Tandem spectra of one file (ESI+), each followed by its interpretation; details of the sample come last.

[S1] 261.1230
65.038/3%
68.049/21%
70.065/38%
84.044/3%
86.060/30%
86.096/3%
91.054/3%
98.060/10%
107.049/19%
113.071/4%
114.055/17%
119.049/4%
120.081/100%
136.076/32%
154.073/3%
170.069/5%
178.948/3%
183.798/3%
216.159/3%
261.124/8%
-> Composition C14H17N2O3+; not identified further. Likely class: Carboxylic acids and derivatives. tR 3.8 min.

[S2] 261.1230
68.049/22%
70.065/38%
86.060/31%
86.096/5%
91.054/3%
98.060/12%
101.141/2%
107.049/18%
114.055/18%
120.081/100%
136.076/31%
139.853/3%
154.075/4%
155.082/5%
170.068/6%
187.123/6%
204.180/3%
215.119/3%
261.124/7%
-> Composition C14H17N2O3+; not identified further. Likely class: Carboxylic acids and derivatives. tR 3.8 min.

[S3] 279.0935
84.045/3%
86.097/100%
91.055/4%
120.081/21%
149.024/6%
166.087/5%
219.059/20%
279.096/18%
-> No annotation. tR 4.0 min.

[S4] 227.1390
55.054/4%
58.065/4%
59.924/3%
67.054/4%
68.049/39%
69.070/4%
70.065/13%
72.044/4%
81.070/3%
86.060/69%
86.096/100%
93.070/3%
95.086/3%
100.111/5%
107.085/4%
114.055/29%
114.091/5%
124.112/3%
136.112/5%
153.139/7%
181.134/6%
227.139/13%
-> Level 3: C11H18N2O3 | [M+H]+ | cyclo(L-Leu-L-4-Hyp) or isomer | CC(C)CC1NC(=O)C2CC(O)CN2C1=O. Compound class: Organic acids and derivatives > Carboxylic acids and derivatives. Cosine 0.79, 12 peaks. tR 4.0 min.

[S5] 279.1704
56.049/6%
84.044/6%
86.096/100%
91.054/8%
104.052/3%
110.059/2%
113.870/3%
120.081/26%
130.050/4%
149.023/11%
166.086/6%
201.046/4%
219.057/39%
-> C15H23N2O3+; most likely C15H22N2O3 as [M+H]+. No structure assigned. Likely class: Carboxylic acids and derivatives. tR 4.0 min.
Ranked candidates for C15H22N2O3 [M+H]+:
  H-Ile-Phe, CCC(C)C(N)C(=O)NC(Cc1ccccc1)C(=O)O, p=10%
  H-Leu-Phe-OH, CC(C)CC(N)C(=O)NC(Cc1ccccc1)C(=O)O, p=5%
  none of these, p=85%

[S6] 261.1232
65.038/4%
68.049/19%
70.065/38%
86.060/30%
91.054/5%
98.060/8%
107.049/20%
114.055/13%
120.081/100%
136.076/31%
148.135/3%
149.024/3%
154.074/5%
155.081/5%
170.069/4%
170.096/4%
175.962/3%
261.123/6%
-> Composition C14H17N2O3+; not identified further. Likely class: Carboxylic acids and derivatives. tR 4.0 min.

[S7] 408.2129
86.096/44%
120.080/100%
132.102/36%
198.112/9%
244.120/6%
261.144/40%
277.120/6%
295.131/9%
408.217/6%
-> C20H30N3O6+; most likely C20H29N3O6 as [M+H]+. No structure assigned. Likely class: Carboxylic acids and derivatives. tR 4.0 min.
Ranked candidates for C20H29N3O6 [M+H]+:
  CC(C)CC(NC(=O)CCC(NC(=O)C(N)Cc1ccccc1)C(=O)O)C(=O)O (in silico), p=16%
  none of these, p=84%

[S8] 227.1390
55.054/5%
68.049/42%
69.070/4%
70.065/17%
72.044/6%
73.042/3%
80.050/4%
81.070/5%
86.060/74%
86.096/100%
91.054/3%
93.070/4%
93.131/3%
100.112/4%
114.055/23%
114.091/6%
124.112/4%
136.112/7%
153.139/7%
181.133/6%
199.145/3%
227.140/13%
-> C11H18N2O3, [M+H]+: cyclo(L-Leu-L-4-Hyp) or an isomer (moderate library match). CC(C)CC1NC(=O)C2CC(O)CN2C1=O. Class: Carboxylic acids and derivatives. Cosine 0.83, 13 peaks. tR 4.0 min.

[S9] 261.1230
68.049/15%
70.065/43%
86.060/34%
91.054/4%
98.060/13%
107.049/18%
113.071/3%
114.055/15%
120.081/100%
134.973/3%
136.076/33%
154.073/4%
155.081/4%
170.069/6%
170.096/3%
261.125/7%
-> Composition C14H17N2O3+; not identified further. Likely class: Carboxylic acids and derivatives. tR 4.1 min.

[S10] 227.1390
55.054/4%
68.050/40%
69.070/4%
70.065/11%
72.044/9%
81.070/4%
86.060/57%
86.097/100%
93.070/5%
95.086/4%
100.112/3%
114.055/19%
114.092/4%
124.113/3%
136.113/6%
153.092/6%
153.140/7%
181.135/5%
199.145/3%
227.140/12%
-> Tentative: cyclo(L-Leu-L-4-Hyp) (C11H18N2O3, [M+H]+), CC(C)CC1NC(=O)C2CC(O)CN2C1=O, or a close isomer. (Organic acids and derivatives > Carboxylic acids and derivatives). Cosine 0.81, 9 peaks. tR 4.1 min.

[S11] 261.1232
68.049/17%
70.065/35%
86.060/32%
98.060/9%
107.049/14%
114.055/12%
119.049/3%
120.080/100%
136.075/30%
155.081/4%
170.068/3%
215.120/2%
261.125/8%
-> C14H17N2O3+; most likely C14H16N2O3 as [M+H]+. No structure assigned. Likely class: Carboxylic acids and derivatives. tR 4.2 min.
Ranked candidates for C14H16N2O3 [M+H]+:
  cyclo(Phe-4-Hyp), O=C1C(Cc2ccccc2)N=C(O)C2CC(O)CN12, p=30%
  cyclo(tyrosyl-prolyl), O=C1NC(Cc2ccc(O)cc2)C(=O)N2CCCC12, p=27%
  cyclo(-L-Phe-D-6-Hyp), O=C1C(Cc2ccccc2)N=C(O)C2(O)CCCN12, p=9%
  O=C1NC(Cc2ccccc2)C(=O)N2CCC(O)C12, p=3%
  none of these, p=31%

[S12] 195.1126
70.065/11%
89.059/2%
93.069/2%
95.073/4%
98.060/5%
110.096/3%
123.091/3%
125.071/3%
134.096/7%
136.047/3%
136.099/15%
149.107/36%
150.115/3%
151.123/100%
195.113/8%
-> C10H15N2O2+; most likely C10H14N2O2 as [M+H]+. No structure assigned. tR 4.2 min.

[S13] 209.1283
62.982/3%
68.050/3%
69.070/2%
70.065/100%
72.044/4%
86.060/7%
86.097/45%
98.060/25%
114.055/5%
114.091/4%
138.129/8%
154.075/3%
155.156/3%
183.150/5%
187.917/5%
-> Composition C11H17N2O2+; not identified further. tR 4.2 min.

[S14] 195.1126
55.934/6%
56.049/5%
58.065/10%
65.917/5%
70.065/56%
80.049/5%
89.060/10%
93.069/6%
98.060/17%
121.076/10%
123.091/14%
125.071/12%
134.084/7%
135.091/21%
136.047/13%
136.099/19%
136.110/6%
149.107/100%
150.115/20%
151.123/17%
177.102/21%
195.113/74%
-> Composition C10H15N2O2+; not identified further. tR 4.2 min.

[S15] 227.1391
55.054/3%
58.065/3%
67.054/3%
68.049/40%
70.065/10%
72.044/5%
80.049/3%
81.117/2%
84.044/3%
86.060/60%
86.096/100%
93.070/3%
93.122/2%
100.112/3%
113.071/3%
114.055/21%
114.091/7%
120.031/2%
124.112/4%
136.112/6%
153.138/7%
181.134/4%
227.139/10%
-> Formula C11H18N2O3, ion [M+H]+. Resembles cyclo(L-Leu-L-4-Hyp) (CC(C)CC1NC(=O)C2CC(O)CN2C1=O) but not peak for peak; possibly an isomer. Class: Carboxylic acids and derivatives. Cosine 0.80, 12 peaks. tR 4.3 min.

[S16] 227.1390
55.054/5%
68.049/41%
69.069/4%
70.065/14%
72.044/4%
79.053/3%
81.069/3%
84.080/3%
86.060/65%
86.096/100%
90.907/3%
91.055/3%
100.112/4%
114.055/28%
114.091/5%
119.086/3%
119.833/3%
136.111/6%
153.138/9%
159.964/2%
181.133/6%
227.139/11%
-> Formula C11H18N2O3, ion [M+H]+. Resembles cyclo(L-Leu-L-4-Hyp) (CC(C)CC1NC(=O)C2CC(O)CN2C1=O) but not peak for peak; possibly an isomer. Belongs to Organic acids and derivatives / Carboxylic acids and derivatives. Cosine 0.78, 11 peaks. tR 4.3 min.

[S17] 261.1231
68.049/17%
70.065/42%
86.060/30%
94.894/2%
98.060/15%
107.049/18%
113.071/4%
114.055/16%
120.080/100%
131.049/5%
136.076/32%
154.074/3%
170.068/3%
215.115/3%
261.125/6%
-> C14H17N2O3+; most likely C14H16N2O3 as [M+H]+. No structure assigned. Likely class: Carboxylic acids and derivatives. tR 4.3 min.
Ranked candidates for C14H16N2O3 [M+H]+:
  cyclo(Phe-4-Hyp), O=C1C(Cc2ccccc2)N=C(O)C2CC(O)CN12, p=30%
  cyclo(tyrosyl-prolyl), O=C1NC(Cc2ccc(O)cc2)C(=O)N2CCCC12, p=27%
  cyclo(-L-Phe-D-6-Hyp), O=C1C(Cc2ccccc2)N=C(O)C2(O)CCCN12, p=9%
  O=C1NC(Cc2ccccc2)C(=O)N2CCC(O)C12, p=3%
  none of these, p=31%

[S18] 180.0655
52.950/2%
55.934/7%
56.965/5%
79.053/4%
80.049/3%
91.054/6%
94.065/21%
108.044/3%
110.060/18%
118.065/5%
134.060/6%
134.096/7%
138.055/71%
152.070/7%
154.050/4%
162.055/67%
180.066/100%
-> C9H10NO3+; most likely C9H9NO3 as [M+H]+. No structure assigned. tR 4.4 min.

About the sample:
Organism or sample type: Amycolatopsis japonicum
Instrument: Orbitrap ID-X
Preparation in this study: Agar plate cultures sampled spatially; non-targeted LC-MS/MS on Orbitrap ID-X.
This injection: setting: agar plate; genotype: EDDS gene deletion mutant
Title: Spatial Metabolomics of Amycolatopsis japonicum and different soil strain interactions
